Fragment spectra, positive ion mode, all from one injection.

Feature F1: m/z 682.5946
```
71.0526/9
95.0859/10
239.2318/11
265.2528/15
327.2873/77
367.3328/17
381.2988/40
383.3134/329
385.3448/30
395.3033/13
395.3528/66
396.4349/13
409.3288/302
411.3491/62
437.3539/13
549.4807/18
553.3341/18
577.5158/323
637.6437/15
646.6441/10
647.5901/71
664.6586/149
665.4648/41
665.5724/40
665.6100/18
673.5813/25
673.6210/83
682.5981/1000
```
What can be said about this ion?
Ion C41H80NO6+, likely [M+NH4]+ of C41H76O6; structure open. Class: Glycerolipids. Estimated probability 0.94. RT 9.0 min.
Annotated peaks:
682.5981: C41H80NO6+ (precursor)
665.5724: C41H77O6+ (NH3 lost)
577.5158: C37H69O4+
411.3491: C25H47O4+
409.3288: C25H45O4+
395.3528: C25H47O3+
383.3134: C23H43O4+
381.2988: C23H41O4+
327.2873: C20H39O3+
265.2528: C18H33O+

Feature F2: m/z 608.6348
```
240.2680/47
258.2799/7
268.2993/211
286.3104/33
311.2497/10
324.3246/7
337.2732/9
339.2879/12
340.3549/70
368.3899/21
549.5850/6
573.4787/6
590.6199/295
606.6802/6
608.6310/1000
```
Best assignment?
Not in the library, but it fragments like Cer 40:0;O2 offset by -15.9949 = -O. Ion C40H82NO2+, neutral C40H81NO2. Most simply one oxygen fewer (a deoxy form), position undetermined. The link is tentative. RT 9.0 min.
Annotated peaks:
608.6310: C40H82NO2+ (precursor)
590.6199: C40H80NO+ (H2O lost)
368.3899: C24H50NO+
340.3549: C22H46NO+
286.3104: C18H40NO+
268.2993: C18H38N+
258.2799: C16H36NO+
240.2680: C16H34N+

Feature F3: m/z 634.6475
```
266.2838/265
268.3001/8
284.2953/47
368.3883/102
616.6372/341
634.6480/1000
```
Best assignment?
The ion is C42H84NO2+. Estimated probability 1.00. RT 9.1 min.
Annotated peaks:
634.6480: C42H84NO2+ (precursor)
616.6372: C42H82NO+ (H2O lost)
368.3883: C24H50NO+
284.2953: C18H38NO+
266.2838: C18H36N+

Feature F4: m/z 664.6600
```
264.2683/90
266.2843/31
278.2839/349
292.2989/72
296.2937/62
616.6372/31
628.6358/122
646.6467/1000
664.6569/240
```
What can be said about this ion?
The ion is C43H86NO3+. Class: Sphingolipids. Estimated probability 1.00. RT 9.1 min.
Annotated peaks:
664.6569: C43H86NO3+ (precursor)
646.6467: C43H84NO2+ (H2O lost)
628.6358: C43H82NO+ (2 H2O lost)
296.2937: C19H38NO+
292.2989: C20H38N+
278.2839: C19H36N+
264.2683: C18H34N+

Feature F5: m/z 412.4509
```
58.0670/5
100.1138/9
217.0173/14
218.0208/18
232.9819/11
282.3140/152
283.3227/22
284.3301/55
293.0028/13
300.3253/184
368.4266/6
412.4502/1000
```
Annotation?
Ion C27H58NO+, likely [M]+ of C27H58NO; structure open. Class: Organonitrogen compounds. Estimated probability 0.91. RT 9.2 min.
Annotated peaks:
412.4502: C27H58NO+ (precursor)
300.3253: C19H42NO+
284.3301: C19H42N+
282.3140: C19H40N+

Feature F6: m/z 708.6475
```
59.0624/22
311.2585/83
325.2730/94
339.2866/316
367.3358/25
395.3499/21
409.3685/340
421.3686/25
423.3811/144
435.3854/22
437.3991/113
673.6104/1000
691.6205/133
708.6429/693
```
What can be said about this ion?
DG 41:2, C44H82O5, [M+NH4]+; diacylglycerol by its class-specific fragments. Only the total of carbons and double bonds is known. RT 9.2 min.
Annotated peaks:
708.6429: C44H86NO5+ (precursor)
691.6205: C44H83O5+ (NH3 lost)
673.6104: C44H81O4+ (H2O + NH3 lost)
437.3991: C28H53O3+
423.3811: C27H51O3+
409.3685: C26H49O3+
325.2730: C20H37O3+
311.2585: C19H35O3+

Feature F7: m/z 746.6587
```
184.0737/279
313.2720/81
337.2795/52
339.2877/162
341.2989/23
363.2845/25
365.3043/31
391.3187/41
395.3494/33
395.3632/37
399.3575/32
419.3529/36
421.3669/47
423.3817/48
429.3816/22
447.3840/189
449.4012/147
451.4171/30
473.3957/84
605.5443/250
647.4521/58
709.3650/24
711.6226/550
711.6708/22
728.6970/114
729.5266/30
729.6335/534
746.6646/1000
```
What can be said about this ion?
[M+NH4]+ of DG 44:4, C47H84O5 (rule-based lipid annotation). RT 9.2 min.
Annotated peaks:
746.6646: C47H88NO5+ (precursor)
729.6335: C47H85O5+ (NH3 lost)
473.3957: C31H53O3+
451.4171: C29H55O3+
449.4012: C29H53O3+
447.3840: C29H51O3+
423.3817: C27H51O3+
421.3669: C27H49O3+
419.3529: C27H47O3+
395.3494: C25H47O3+
391.3187: C25H43O3+
365.3043: C23H41O3+
339.2877: C21H39O3+
313.2720: C19H37O3+

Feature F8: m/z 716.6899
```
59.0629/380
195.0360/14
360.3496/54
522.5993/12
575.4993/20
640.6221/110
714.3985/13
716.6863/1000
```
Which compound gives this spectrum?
Unknown. RT 9.3 min.

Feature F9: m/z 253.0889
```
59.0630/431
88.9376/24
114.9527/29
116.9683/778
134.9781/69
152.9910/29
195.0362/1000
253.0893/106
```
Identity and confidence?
Unknown. RT 9.3 min.

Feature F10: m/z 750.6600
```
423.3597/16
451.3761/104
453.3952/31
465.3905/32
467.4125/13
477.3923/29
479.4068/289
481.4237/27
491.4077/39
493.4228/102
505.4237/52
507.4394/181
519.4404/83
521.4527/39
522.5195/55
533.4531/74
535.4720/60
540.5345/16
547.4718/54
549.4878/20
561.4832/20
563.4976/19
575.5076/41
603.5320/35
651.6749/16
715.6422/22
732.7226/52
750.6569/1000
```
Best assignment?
Lipid: TG 43:2 (C46H84O6, [M+NH4]+). Sum composition; the individual chains are not resolved. RT 9.5 min.
Annotated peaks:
750.6569: C46H88NO6+ (precursor)
603.5320: C39H71O4+
549.4878: C35H65O4+
547.4718: C35H63O4+
540.5345: C34H70NO3+
535.4720: C34H63O4+
533.4531: C34H61O4+
521.4527: C33H61O4+
519.4404: C33H59O4+
507.4394: C32H59O4+
505.4237: C32H57O4+
493.4228: C31H57O4+
491.4077: C31H55O4+
481.4237: C30H57O4+
479.4068: C30H55O4+
477.3923: C30H53O4+
467.4125: C29H55O4+
465.3905: C29H53O4+
453.3952: C28H53O4+
451.3761: C28H51O4+

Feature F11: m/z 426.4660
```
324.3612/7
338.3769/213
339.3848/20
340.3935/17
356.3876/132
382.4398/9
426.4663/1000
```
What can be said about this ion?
The ion is C28H60NO+. Class: Organonitrogen compounds. Estimated probability 0.98. RT 9.5 min.
Annotated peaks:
426.4663: C28H60NO+ (precursor)
382.4398: C26H56N+ (C2H4O lost)
356.3876: C23H50NO+ (C5H10 lost)
340.3935: C23H50N+ (C5H10O lost)
338.3769: C23H48N+ (C5H12O lost)

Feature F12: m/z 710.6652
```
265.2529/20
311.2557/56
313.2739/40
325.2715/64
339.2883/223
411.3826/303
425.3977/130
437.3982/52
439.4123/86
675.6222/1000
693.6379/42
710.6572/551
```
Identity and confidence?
DG 41:1, C44H84O5, [M+NH4]+; diacylglycerol by its class-specific fragments. RT 9.5 min.
Annotated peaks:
710.6572: C44H88NO5+ (precursor)
693.6379: C44H85O5+ (NH3 lost)
439.4123: C28H55O3+
437.3982: C28H53O3+
425.3977: C27H53O3+
411.3826: C26H51O3+
339.2883: C21H39O3+
325.2715: C20H37O3+
311.2557: C19H35O3+

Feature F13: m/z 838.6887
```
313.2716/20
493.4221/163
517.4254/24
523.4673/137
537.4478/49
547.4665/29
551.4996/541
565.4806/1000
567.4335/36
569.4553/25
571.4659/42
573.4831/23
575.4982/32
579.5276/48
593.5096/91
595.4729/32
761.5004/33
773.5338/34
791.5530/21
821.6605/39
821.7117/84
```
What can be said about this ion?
Ion C53H92NO6+, likely [M+NH4]+ of C53H88O6; structure open. Class: Glycerolipids. Estimated probability 0.98. RT 9.6 min.
Annotated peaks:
593.5096: C37H69O5+
565.4806: C35H65O5+
551.4996: C35H67O4+
537.4478: C33H61O5+
493.4221: C31H57O4+

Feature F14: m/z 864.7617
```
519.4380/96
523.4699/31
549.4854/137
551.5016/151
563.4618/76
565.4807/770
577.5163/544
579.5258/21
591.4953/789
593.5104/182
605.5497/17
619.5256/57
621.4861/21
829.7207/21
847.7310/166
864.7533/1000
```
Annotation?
Formula only (level 4): ion C53H102NO7+; adduct uncertain. RT 9.6 min.
Annotated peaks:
619.5256: C39H71O5+
593.5104: C37H69O5+
591.4953: C37H67O5+
577.5163: C37H69O4+
565.4807: C35H65O5+
551.5016: C35H67O4+
549.4854: C35H65O4+
519.4380: C33H59O4+

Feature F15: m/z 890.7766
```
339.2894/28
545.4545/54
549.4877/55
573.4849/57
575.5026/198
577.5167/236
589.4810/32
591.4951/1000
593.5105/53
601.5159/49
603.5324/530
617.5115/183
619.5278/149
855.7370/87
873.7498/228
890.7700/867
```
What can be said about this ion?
Level 3: C55H100O7 | [M+NH4]+ | TG 52:3;O or isomer. Belongs to triacylglycerol. RT 9.6 min.
Annotated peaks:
890.7700: C55H104NO7+ (precursor)
617.5115: C39H69O5+
603.5324: C39H71O4+
601.5159: C39H69O4+
593.5105: C37H69O5+
591.4951: C37H67O5+
589.4810: C37H65O5+
577.5167: C37H69O4+

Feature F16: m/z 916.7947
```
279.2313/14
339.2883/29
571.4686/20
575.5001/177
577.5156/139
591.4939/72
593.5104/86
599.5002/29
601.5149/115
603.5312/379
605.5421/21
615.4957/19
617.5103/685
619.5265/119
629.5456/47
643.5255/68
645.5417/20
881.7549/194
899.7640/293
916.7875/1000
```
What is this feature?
Tentative: TG 54:4;O (C57H102O7, [M+NH4]+). Compound class: triacylglycerol. RT 9.7 min.
Annotated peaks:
916.7875: C57H106NO7+ (precursor)
899.7640: C57H103O7+ (NH3 lost)
619.5265: C39H71O5+
617.5103: C39H69O5+
603.5312: C39H71O4+
601.5149: C39H69O4+
599.5002: C39H67O4+

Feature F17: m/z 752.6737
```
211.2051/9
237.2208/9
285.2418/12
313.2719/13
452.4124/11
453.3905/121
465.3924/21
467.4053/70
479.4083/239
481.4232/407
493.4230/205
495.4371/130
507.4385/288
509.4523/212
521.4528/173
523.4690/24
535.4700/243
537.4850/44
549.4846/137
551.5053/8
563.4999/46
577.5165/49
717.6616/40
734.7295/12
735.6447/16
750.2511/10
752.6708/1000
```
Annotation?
triacylglycerol; TG 43:1; C46H86O6; [M+NH4]+. RT 9.7 min.
Annotated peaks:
752.6708: C46H90NO6+ (precursor)
577.5165: C37H69O4+
563.4999: C36H67O4+
549.4846: C35H65O4+
537.4850: C34H65O4+
535.4700: C34H63O4+
523.4690: C33H63O4+
521.4528: C33H61O4+
507.4385: C32H59O4+
495.4371: C31H59O4+
493.4230: C31H57O4+
481.4232: C30H57O4+
479.4083: C30H55O4+
465.3924: C29H53O4+
453.3905: C28H53O4+

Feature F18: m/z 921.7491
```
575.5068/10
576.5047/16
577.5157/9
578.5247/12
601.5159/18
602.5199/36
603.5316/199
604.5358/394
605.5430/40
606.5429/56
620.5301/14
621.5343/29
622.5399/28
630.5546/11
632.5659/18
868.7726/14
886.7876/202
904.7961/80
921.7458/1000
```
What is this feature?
Ion formula probably C57H102NaO7+. RT 9.7 min.

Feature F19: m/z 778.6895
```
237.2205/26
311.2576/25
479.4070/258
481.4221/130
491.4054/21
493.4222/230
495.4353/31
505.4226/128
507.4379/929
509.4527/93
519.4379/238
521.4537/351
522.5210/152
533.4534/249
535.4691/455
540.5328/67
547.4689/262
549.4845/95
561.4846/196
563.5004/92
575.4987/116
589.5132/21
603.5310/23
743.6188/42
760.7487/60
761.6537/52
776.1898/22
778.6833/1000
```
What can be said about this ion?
triacylglycerol; TG 45:2; C48H88O6; [M+NH4]+. RT 9.8 min.
Annotated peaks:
778.6833: C48H92NO6+ (precursor)
563.5004: C36H67O4+
561.4846: C36H65O4+
549.4845: C35H65O4+
547.4689: C35H63O4+
540.5328: C34H70NO3+
535.4691: C34H63O4+
533.4534: C34H61O4+
522.5210: C34H68NO2+
521.4537: C33H61O4+
519.4379: C33H59O4+
509.4527: C32H61O4+
507.4379: C32H59O4+
505.4226: C32H57O4+
493.4222: C31H57O4+
481.4221: C30H57O4+
479.4070: C30H55O4+

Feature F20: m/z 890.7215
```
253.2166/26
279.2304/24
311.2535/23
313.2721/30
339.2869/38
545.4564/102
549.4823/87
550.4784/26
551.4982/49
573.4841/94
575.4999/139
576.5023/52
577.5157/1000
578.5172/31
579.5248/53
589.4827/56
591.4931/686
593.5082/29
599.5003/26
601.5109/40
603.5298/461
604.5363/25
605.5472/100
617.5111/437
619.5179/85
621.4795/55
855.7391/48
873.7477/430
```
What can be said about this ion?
Ion C57H96NO6+, likely [M+NH4]+ of C57H92O6; structure open. Estimated probability 0.91. RT 9.8 min.
Annotated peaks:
617.5111: C39H69O5+
605.5472: C39H73O4+
589.4827: C37H65O5+
577.5157: C37H69O4+
575.4999: C37H67O4+
573.4841: C37H65O4+
545.4564: C35H61O4+

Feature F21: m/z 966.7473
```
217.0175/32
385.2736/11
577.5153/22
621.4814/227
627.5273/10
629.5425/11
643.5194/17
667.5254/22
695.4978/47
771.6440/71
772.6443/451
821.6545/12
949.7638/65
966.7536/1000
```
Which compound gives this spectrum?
The ion is C63H100NO6+. Class: Glycerolipids. Estimated probability 0.94. RT 9.8 min.
Annotated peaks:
966.7536: C63H100NO6+ (precursor)
667.5254: C43H71O5+
577.5153: C37H69O4+

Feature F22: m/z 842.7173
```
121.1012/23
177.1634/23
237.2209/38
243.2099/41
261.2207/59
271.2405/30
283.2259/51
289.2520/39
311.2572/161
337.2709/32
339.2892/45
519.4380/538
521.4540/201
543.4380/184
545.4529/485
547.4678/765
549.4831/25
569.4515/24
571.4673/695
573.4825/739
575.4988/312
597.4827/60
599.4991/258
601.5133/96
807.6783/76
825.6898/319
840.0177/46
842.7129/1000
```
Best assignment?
Precursor ion composition C53H96NO6+; no structure assigned. RT 9.9 min.
Annotated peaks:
842.7129: C53H96NO6+ (precursor)
599.4991: C39H67O4+
547.4678: C35H63O4+
545.4529: C35H61O4+
543.4380: C35H59O4+
521.4540: C33H61O4+
519.4380: C33H59O4+
339.2892: C21H39O3+
311.2572: C19H35O3+
289.2520: C20H33O+
283.2259: C17H31O3+
261.2207: C18H29O+
243.2099: C18H27+
237.2209: C16H29O+

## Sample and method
Species: Homo sapiens
Method: positive mode QTOF
Strain: Huh-7
Material: cultured liver cells
Dataset: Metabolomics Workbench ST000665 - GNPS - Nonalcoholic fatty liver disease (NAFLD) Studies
